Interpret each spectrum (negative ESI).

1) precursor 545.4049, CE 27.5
335.332 (100, C23H43O-), 91.040 (92, C3H7O3-), 471.369 (57, C27H51O6-), 397.332 (54, C24H45O4-), 379.322 (48, C24H43O3-), 453.358 (38, C27H49O5-), 59.014 (31, C2H3O2-), 89.025 (23, C3H5O3-), 336.335 (15), 472.372 (9), 71.014 (8, C3H3O2-), 398.336 (8), 380.325 (7), 454.362 (7)
Assignment: Composition C30H57O8-; not identified further. Likely class: Glycerolipids. Estimated probability 1.00.

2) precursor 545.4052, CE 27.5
335.332 (100, C23H43O-), 91.040 (97, C3H7O3-), 471.369 (65, C27H51O6-), 397.332 (60, C24H45O4-), 379.322 (55, C24H43O3-), 453.358 (44, C27H49O5-), 59.014 (30, C2H3O2-), 89.025 (24, C3H5O3-), 336.335 (15), 472.372 (11), 398.335 (8), 380.325 (8), 454.362 (8), 71.014 (8, C3H3O2-)
Assignment: Composition C30H57O8-; not identified further. Likely class: Glycerolipids. Estimated probability 1.00.

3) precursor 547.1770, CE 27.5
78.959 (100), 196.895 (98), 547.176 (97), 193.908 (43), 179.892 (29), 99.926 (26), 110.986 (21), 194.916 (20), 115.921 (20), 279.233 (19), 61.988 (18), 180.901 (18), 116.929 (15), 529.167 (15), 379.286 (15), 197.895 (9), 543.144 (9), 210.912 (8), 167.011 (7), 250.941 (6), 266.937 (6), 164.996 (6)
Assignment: Not annotated.

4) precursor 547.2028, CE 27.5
88.988 (100, C2HO4-), 59.014 (17, C2H3O2-), 61.988 (15), 96.960 (14), 60.993 (14, CHO3-), 85.030 (7, C4H5O2-), 71.014 (5, C3H3O2-)
Assignment: Composition C24H35O14-; not identified further. Estimated probability 0.98.

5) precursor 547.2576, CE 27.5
547.257 (100, C26H43O10S- precursor), 96.960 (48, HO4S-), 177.041 (5, C6H9O6-), 256.997 (5, C6H9O9S-), 95.952 (4), 79.957 (4), 241.002 (2, C6H9O8S-)
Assignment: Ion C26H43O10S-, likely [M-H]- of C26H44O10S; structure open. Estimated probability 0.98.

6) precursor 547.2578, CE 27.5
547.257 (100, C26H43O10S- precursor), 96.960 (47, HO4S-), 177.040 (5, C6H9O6-), 256.997 (5, C6H9O9S-), 95.952 (3), 79.957 (3), 241.003 (2, C6H9O8S-)
Assignment: Ion C26H43O10S-, likely [M-H]- of C26H44O10S; structure open. Estimated probability 0.98.

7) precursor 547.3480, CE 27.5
59.014 (100, C2H3O2-), 487.328 (38, C26H47O8-), 71.014 (19, C3H3O2-), 505.338 (17, C26H49O9-), 85.030 (11, C4H5O2-), 101.025 (10, C4H5O3-), 113.025 (10, C5H5O3-), 61.988 (9), 488.331 (7), 161.046 (7, C6H9O5-), 73.030 (6, C3H5O2-), 89.025 (5, C3H5O3-)
Assignment: Composition C28H51O10-; not identified further. Estimated probability 0.99.

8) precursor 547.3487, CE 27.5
59.014 (100, C2H3O2-), 487.328 (47, C26H47O8-), 505.338 (27, C26H49O9-), 71.014 (21, C3H3O2-), 101.025 (14, C4H5O3-), 85.030 (12, C4H5O2-), 113.025 (10, C5H5O3-), 488.331 (9), 161.046 (7, C6H9O5-), 73.030 (6, C3H5O2-), 347.208 (6, C17H31O7-), 83.014 (5, C4H3O2-), 96.960 (5), 506.342 (5)
Assignment: Composition C28H51O10-; not identified further. Estimated probability 0.99.

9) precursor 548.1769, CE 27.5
160.041 (100, C9H6NO2-), 530.166 (17, C26H28NO11-), 548.176 (8, C26H30NO12- precursor), 85.030 (6, C4H5O2-), 161.044 (5), 96.960 (5), 204.030 (4, C10H6NO4-)
Assignment: Ion C26H30NO12-, likely [M-H]- of C26H31NO12; structure open. Estimated probability 0.96.

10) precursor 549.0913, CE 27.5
96.960 (100, HO4S-), 241.002 (56, C6H9O8S-), 283.013 (32, C8H11O9S-), 327.003 (24, C9H11O11S-), 59.014 (11, C2H3O2-), 549.091 (11, C21H25O15S- precursor), 505.102 (6, C20H25O13S-), 152.986 (6, C3H5O5S-), 463.091 (6, C18H23O12S-)
Assignment: Ion C21H25O15S-, likely [M-H]- of C21H26O15S; structure open. Estimated probability 0.85.

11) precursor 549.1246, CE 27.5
85.030 (100, C4H5O2-), 357.098 (70, C19H17O7-), 191.020 (58, C6H7O7-), 209.030 (20, C6H9O8-), 57.034 (16, C3H5O-), 129.020 (16, C5H5O4-), 59.014 (14, C2H3O2-), 96.960 (12), 147.030 (12, C5H7O5-), 71.014 (10, C3H3O2-), 163.040 (8, C9H7O3-), 119.050 (7, C8H7O-), 280.074 (7), 358.101 (7), 111.009 (7, C5H3O3-), 61.988 (7), 134.037 (7), 251.071 (7), 123.045 (6, C7H7O2-), 143.051 (6, C10H7O-), 295.098 (6, C18H15O4-), 121.030 (4, C7H5O2-)
Assignment: Composition C25H25O14-; not identified further. Estimated probability 0.99.

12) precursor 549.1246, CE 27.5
85.030 (100, C4H5O2-), 357.098 (88, C19H17O7-), 191.020 (64, C6H7O7-), 129.020 (20, C5H5O4-), 57.034 (18, C3H5O-), 59.014 (15, C2H3O2-), 147.030 (15, C5H7O5-), 209.030 (14, C6H9O8-), 96.960 (10), 251.071 (10, C16H11O3-), 358.101 (10), 71.014 (9, C3H3O2-), 280.074 (9), 134.038 (8), 119.050 (8, C8H7O-), 163.040 (8, C9H7O3-), 295.097 (8, C18H15O4-), 111.009 (8, C5H3O3-), 143.050 (6, C10H7O-), 123.045 (6, C7H7O2-), 101.025 (6, C4H5O3-), 83.014 (5, C4H3O2-)
Assignment: Composition C25H25O14-; not identified further. Estimated probability 0.99.

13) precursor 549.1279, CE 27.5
96.960 (100, HO4S-), 549.128 (83, C22H29O14S- precursor), 59.014 (29, C2H3O2-), 61.988 (25), 57.034 (23, C3H5O-), 163.077 (21, C10H11O2-), 99.045 (19, C5H7O2-), 148.053 (18, C9H8O2-•), 161.046 (12, C6H9O5-), 101.025 (10, C4H5O3-), 85.030 (9, C4H5O2-), 71.014 (8, C3H3O2-), 241.002 (7, C6H9O8S-), 79.957 (7), 283.012 (5, C8H11O9S-)
Assignment: Composition C22H29O14S-; not identified further. Estimated probability 1.00.

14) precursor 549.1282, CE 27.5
549.127 (100, C22H29O14S- precursor), 96.960 (93, HO4S-), 57.034 (29, C3H5O-), 59.014 (24, C2H3O2-), 163.077 (22, C10H11O2-), 61.988 (21), 148.053 (21, C9H8O2-•), 99.045 (20, C5H7O2-), 161.046 (13, C6H9O5-), 101.025 (12, C4H5O3-), 71.014 (9, C3H3O2-), 241.003 (6, C6H9O8S-), 85.030 (6, C4H5O2-), 79.957 (5)
Assignment: Composition C22H29O14S-; not identified further. Estimated probability 1.00.

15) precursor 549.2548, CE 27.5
59.014 (100, C2H3O2-), 89.025 (85, C3H5O3-), 549.255 (83, C25H41O13- precursor), 71.014 (78, C3H3O2-), 85.030 (60, C4H5O2-), 101.025 (49, C4H5O3-), 119.035 (39, C4H7O4-), 113.025 (30, C5H5O3-), 191.020 (20, C6H7O7-), 179.056 (18, C6H11O6-), 161.046 (13, C6H9O5-), 209.030 (12, C6H9O8-), 357.098 (10), 387.203 (9, C19H31O8-), 57.035 (9, C3H5O-), 147.030 (8, C5H7O5-), 143.035 (7, C6H7O4-), 72.993 (7, C2HO3-), 129.020 (6, C5H5O4-), 96.960 (6), 73.030 (6, C3H5O2-), 83.014 (5, C4H3O2-)
Assignment: Composition C25H41O13-; not identified further. Estimated probability 1.00.

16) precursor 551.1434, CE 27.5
96.960 (100, HO4S-), 465.143 (75, C19H29O11S-), 551.143 (49, C22H31O14S- precursor), 507.154 (40, C21H31O12S-), 59.014 (12, C2H3O2-), 466.147 (11), 103.004 (8, C3H3O4-), 79.957 (7), 508.158 (7), 116.929 (5), 164.986 (4, C4H5O5S-)
Assignment: Composition C22H31O14S-; not identified further. Estimated probability 0.99.

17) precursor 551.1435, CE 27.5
96.960 (100, HO4S-), 465.143 (64, C19H29O11S-), 507.154 (31, C21H31O12S-), 551.144 (30, C22H31O14S- precursor), 59.014 (16, C2H3O2-), 466.147 (9), 241.002 (8, C6H9O8S-), 79.957 (7), 103.004 (7, C3H3O4-), 508.158 (5)
Assignment: Composition C22H31O14S-; not identified further. Estimated probability 0.99.

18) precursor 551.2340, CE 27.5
551.233 (100, C24H39O14- precursor), 267.072 (43, C9H15O9-), 183.139 (41, C11H19O2-), 113.025 (29, C5H5O3-), 85.030 (27, C4H5O2-), 59.014 (25, C2H3O2-), 96.960 (23), 71.014 (22, C3H3O2-), 75.009 (17, C2H3O3-), 165.129 (16, C11H17O-), 249.062 (15, C9H13O8-), 99.009 (9, C4H3O3-), 465.144 (9), 87.009 (8, C3H3O3-), 89.025 (7, C3H5O3-), 95.014 (5, C5H3O2-), 507.154 (5), 72.993 (5, C2HO3-), 227.129 (5, C12H19O4-), 57.035 (4, C3H5O-), 103.004 (4, C3H3O4-), 507.280 (4)
Assignment: Ion C24H39O14-, likely [M-H]- of C24H40O14; structure open. Estimated probability 0.99.

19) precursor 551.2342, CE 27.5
183.139 (100, C11H19O2-), 227.129 (93, C12H19O4-), 551.233 (77, C24H39O14- precursor), 389.182 (75, C18H29O9-), 96.960 (40), 59.014 (35, C2H3O2-), 165.129 (34, C11H17O-), 329.161 (26, C16H25O7-), 71.014 (23, C3H3O2-), 85.030 (17, C4H5O2-), 101.025 (14, C4H5O3-), 197.155 (14, C12H21O2-), 113.025 (13, C5H5O3-), 89.025 (12, C3H5O3-), 269.139 (11, C14H21O5-), 225.150 (9, C13H21O3-), 87.009 (9, C3H3O3-), 507.279 (9), 390.185 (9), 209.118 (9, C12H17O3-), 267.072 (8, C9H15O9-), 465.143 (7)
Assignment: Composition C24H39O14-; not identified further. Estimated probability 1.00.

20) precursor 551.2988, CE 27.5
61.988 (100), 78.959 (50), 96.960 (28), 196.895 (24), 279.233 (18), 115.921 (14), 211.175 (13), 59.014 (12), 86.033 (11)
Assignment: Not annotated.

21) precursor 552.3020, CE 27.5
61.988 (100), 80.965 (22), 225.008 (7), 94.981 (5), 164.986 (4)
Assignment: No annotation.

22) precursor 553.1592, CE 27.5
96.960 (100, HO4S-), 467.159 (90, C19H31O11S-), 553.159 (74, C22H33O14S- precursor), 509.169 (45, C21H33O12S-), 59.014 (17, C2H3O2-), 103.004 (10, C3H3O4-), 468.162 (10), 79.957 (7), 510.173 (6), 164.986 (5, C4H5O5S-), 241.002 (5, C6H9O8S-)
Assignment: Ion C22H33O14S-, likely [M-H]- of C22H34O14S; structure open. Estimated probability 0.98.

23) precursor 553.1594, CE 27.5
96.960 (100, HO4S-), 467.159 (83, C19H31O11S-), 553.159 (75, C22H33O14S- precursor), 509.170 (42, C21H33O12S-), 59.014 (14, C2H3O2-), 468.162 (9), 103.004 (9, C3H3O4-), 79.957 (7), 510.173 (6), 241.002 (6, C6H9O8S-), 164.987 (5, C4H5O5S-)
Assignment: Ion C22H33O14S-, likely [M-H]- of C22H34O14S; structure open. Estimated probability 0.98.

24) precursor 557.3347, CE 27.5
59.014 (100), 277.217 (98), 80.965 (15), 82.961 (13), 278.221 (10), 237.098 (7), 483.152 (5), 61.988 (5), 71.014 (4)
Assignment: Unassigned.

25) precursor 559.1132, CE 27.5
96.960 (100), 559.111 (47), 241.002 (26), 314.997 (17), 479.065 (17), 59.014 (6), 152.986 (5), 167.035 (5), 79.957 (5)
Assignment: No confident match or formula.

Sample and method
Organism listed for the study: Pithecellobium dulce
Instrument: Q Exactive
Dataset: Reference metabolome of Pithecellobium dulce, several tissues, redundant spectra removed
